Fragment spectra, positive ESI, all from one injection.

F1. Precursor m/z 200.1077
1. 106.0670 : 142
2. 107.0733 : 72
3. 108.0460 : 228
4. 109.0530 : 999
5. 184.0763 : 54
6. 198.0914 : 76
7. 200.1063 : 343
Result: C13H14NO+; most likely C13H13NO as [M+H]+. No structure assigned. Likely class: Benzene and substituted derivatives. RT = 5.6 min.
Peak assignments: 109.0530 = C6H7NO+•; 184.0763 = C12H10NO+; 200.1063 = C13H14NO+ (precursor)

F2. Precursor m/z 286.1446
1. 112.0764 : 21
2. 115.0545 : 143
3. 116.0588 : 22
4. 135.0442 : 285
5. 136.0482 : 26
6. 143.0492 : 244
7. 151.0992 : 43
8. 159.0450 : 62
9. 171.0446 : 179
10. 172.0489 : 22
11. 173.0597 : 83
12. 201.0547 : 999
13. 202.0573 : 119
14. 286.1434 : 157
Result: Piperine, C17H19NO3, [M+H]+, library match (level 2). SMILES O=C(C=CC=Cc1ccc2c(c1)OCO2)N1CCCCC1. Belongs to Alkaloids and derivatives. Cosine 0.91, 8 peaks. RT = 6.0 min.
Peak assignments: 115.0545 = C9H7+; 135.0442 = C8H7O2+; 143.0492 = C10H7O+; 159.0450 = C10H7O2+; 171.0446 = C11H7O2+; 173.0597 = C11H9O2+; 201.0547 = C12H9O3+; 286.1434 = C17H20NO3+ (precursor)

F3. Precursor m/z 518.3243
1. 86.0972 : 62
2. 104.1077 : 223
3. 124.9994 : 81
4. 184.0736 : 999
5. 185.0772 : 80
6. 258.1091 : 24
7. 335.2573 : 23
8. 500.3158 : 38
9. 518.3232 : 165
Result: Level 3: LPC 18:3 | C26H48NO7P | [M+H]+. RT = 6.5 min.
Peak assignments: 86.0972 = C5H12N+; 104.1077 = C5H14NO+; 124.9994 = C2H6O4P+; 184.0736 = C5H15NO4P+; 518.3232 = C26H49NO7P+ (precursor)

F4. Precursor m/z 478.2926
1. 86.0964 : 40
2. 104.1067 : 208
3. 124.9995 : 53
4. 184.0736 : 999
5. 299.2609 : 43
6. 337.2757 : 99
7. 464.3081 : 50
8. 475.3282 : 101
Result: The ion is C23H45NO7P+. Likely class: Glycerophospholipids. RT = 6.7 min.
Peak assignments: 86.0964 = C5H12N+; 104.1067 = C5H14NO+; 124.9995 = C2H6O4P+; 184.0736 = C5H15NO4P+; 337.2757 = C21H37O3+

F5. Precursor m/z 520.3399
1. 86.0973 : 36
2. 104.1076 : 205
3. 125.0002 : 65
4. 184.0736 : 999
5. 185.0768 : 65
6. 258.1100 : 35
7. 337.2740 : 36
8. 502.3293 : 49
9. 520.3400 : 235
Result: LPC 18:2, C26H50NO7P, [M+H]+; lysophosphatidylcholine by its class-specific fragments. Double-bond position and branching are not determined. RT = 6.8 min.
Peak assignments: 104.1076 = C5H14NO+; 125.0002 = C2H6O4P+; 184.0736 = C5H15NO4P+; 502.3293 = C26H49NO6P+; 520.3400 = C26H51NO7P+ (precursor)

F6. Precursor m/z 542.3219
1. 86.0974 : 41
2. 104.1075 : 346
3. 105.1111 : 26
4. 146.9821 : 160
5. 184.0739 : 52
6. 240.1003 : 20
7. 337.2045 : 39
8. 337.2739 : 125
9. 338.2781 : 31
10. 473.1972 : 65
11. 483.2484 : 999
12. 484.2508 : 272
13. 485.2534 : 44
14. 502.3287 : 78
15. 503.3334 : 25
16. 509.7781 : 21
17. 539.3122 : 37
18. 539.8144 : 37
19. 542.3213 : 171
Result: C26H50NNaO7P+; most likely C26H50NO7P as [M+Na]+. No structure assigned. Likely class: Glycerophospholipids. RT = 6.8 min.
Peak assignments: 86.0974 = C5H12N+; 104.1075 = C5H14NO+; 146.9821 = C2H5NaO4P+; 483.2484 = C23H41NaO7P+

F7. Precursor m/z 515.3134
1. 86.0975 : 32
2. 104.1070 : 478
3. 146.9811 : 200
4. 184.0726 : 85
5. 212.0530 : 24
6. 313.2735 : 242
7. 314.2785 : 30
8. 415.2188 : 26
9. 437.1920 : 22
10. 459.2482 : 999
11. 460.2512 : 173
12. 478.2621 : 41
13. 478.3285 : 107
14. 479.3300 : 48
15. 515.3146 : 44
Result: Unassigned. RT = 7.0 min

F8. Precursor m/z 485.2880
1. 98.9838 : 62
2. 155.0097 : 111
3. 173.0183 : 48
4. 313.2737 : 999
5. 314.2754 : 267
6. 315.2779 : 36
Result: Lipid LPG 16:0 (C22H45O9P, [M+H]+), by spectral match. Belongs to lysophosphatidylglycerol. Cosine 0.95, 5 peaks. RT = 7.1 min.
Peak assignments: 313.2737 = C19H37O3+

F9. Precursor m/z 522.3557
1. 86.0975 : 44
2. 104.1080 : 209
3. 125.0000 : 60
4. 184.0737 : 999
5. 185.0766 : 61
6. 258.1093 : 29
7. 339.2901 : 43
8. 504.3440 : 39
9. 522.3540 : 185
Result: lysophosphatidylcholine; LPC 18:1; C26H52NO7P; [M+H]+. RT = 7.2 min.
Peak assignments: 86.0975 = C5H12N+; 104.1080 = C5H14NO+; 125.0000 = C2H6O4P+; 184.0737 = C5H15NO4P+; 339.2901 = C21H39O3+; 522.3540 = C26H53NO7P+ (precursor)

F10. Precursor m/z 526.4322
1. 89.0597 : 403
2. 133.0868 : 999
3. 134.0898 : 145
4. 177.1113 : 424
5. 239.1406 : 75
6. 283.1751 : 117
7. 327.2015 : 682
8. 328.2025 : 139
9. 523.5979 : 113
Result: C27H60NO8+; most likely C27H56O8 as [M+NH4]+. No structure assigned. Likely class: Organooxygen compounds. RT = 8.1 min.
Chance of each structure for C27H56O8 [M+NH4]+: CCCCCCCCCCCCCOCCOCCOCCOCCOCCOCCOCCO: 0.19; CCCCCCCCCCCC(C)OCCOCCOCCOCCOCCOCCOCCO (in silico): 0.10; not listed: 0.71
Peak assignments: 283.1751 = C12H27O7+; 327.2015 = C14H31O8+

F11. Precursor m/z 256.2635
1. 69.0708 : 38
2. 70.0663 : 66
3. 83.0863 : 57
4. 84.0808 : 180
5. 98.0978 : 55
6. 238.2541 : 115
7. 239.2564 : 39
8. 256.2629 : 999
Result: C16H34NO+; most likely C16H33NO as [M+H]+. No structure assigned. RT = 9.2 min.
Peak assignments: 69.0708 = C5H9+; 70.0663 = C4H8N+; 83.0863 = C6H11+; 84.0808 = C5H10N+; 238.2541 = C16H32N+; 256.2629 = C16H34NO+ (precursor)

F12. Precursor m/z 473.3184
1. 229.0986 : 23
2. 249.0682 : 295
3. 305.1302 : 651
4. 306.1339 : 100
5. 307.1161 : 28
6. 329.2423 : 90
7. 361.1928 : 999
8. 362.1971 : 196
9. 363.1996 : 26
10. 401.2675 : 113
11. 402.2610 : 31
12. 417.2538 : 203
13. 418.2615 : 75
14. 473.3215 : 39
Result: C29H46O3P+; most likely C29H45O3P as [M+H]+. No structure assigned. Likely class: Benzene and substituted derivatives. RT = 9.8 min.
Chance of each structure for C29H45O3P [M+H]+: CC(C)(C)c1ccc(OP(C)(=O)Oc2ccc(C(C)(C)C)cc2C(C)(C)C)c(C(C)(C)C)c1: 0.25; bis(2,4-ditert-butylphenyl) methyl phosphite, COP(Oc1ccc(C(C)(C)C)cc1C(C)(C)C)Oc1ccc(C(C)(C)C)cc1C(C)(C)C: 0.14; Cc1cc(C(C)(C)C)c(OP(O)Oc2ccc(C(C)(C)C)cc2C(C)(C)C)c(C(C)(C)C)c1: 0.11; not listed: 0.50
Peak assignments: 249.0682 = C13H14O3P+; 305.1302 = C17H22O3P+; 361.1928 = C21H30O3P+; 473.3215 = C29H46O3P+ (precursor)

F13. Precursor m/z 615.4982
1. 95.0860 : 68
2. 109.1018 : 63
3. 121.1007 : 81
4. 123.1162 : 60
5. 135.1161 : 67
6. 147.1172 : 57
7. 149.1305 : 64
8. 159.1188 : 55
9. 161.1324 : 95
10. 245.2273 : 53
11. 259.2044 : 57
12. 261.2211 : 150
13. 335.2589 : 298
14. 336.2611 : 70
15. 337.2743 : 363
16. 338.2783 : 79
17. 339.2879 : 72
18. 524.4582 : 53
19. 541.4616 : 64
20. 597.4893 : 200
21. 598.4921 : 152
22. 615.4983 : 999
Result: Tentative composition C39H67O5+. RT = 9.9 min.
Peak assignments: 95.0860 = C7H11+; 109.1018 = C8H13+; 121.1007 = C9H13+; 147.1172 = C11H15+; 161.1324 = C12H17+; 245.2273 = C18H29+; 261.2211 = C18H29O+; 335.2589 = C21H35O3+; 337.2743 = C21H37O3+; 524.4582 = C36H60O2+•; 541.4616 = C36H61O3+; 597.4893 = C39H65O4+; 615.4983 = C39H67O5+ (precursor)

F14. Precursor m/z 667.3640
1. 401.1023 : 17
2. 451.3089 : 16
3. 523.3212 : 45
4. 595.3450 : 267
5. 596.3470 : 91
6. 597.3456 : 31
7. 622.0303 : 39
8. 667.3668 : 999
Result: No confident match or formula. RT = 10.0 min

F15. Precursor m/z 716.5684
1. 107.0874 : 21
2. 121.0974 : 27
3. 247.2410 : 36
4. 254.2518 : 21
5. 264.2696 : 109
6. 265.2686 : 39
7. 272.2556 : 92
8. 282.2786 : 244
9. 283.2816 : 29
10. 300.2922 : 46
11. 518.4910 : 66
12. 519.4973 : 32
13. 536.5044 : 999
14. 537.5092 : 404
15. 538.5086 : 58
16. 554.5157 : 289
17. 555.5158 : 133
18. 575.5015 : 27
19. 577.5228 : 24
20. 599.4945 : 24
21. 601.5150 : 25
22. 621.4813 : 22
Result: C40H78NO9+; most likely C40H77NO9 as [M+H]+. No structure assigned. Likely class: Sphingolipids. RT = 10.1 min.
Peak assignments: 264.2696 = C18H34N+; 300.2922 = C18H38NO2+; 536.5044 = C34H66NO3+; 554.5157 = C34H68NO4+; 555.5158 = C38H67O2+

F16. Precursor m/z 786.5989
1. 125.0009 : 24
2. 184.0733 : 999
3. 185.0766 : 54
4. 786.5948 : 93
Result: The ion is C44H85NO8P+. RT = 10.2 min.
Peak assignments: 184.0733 = C5H15NO4P+; 786.5948 = C44H85NO8P+ (precursor)

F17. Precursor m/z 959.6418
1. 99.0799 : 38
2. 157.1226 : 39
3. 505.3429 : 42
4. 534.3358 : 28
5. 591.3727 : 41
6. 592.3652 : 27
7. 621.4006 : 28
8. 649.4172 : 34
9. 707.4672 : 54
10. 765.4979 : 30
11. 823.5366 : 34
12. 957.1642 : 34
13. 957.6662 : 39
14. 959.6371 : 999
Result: Not annotated. RT = 11.5 min

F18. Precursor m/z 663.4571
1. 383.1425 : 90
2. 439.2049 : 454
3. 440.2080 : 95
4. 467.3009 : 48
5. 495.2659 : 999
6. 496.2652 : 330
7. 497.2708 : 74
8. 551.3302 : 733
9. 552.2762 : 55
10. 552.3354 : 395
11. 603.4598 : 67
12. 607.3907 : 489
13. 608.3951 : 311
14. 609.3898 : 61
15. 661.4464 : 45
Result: Level 2: Tris(2,4-di-tert-butylphenyl)phosphate | C42H63O4P | [M+H]+ | CC(C)(C)c1ccc(OP(=O)(Oc2ccc(C(C)(C)C)cc2C(C)(C)C)Oc2ccc(C(C)(C)C)cc2C(C)(C)C)c(C(C)(C)C)c1. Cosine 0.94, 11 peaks. RT = 11.8 min.
Peak assignments: 383.1425 = C22H24O4P+; 439.2049 = C26H32O4P+; 495.2659 = C30H40O4P+; 551.3302 = C34H48O4P+; 607.3907 = C38H56O4P+

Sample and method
Source given for the study: food metagenome
Acquired on: maXis
Study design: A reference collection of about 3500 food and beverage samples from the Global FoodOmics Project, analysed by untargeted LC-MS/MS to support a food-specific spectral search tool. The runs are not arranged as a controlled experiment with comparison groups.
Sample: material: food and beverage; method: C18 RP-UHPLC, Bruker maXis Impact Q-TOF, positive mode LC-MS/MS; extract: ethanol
Project: Global Foodomics dataset 3500
Tags: food
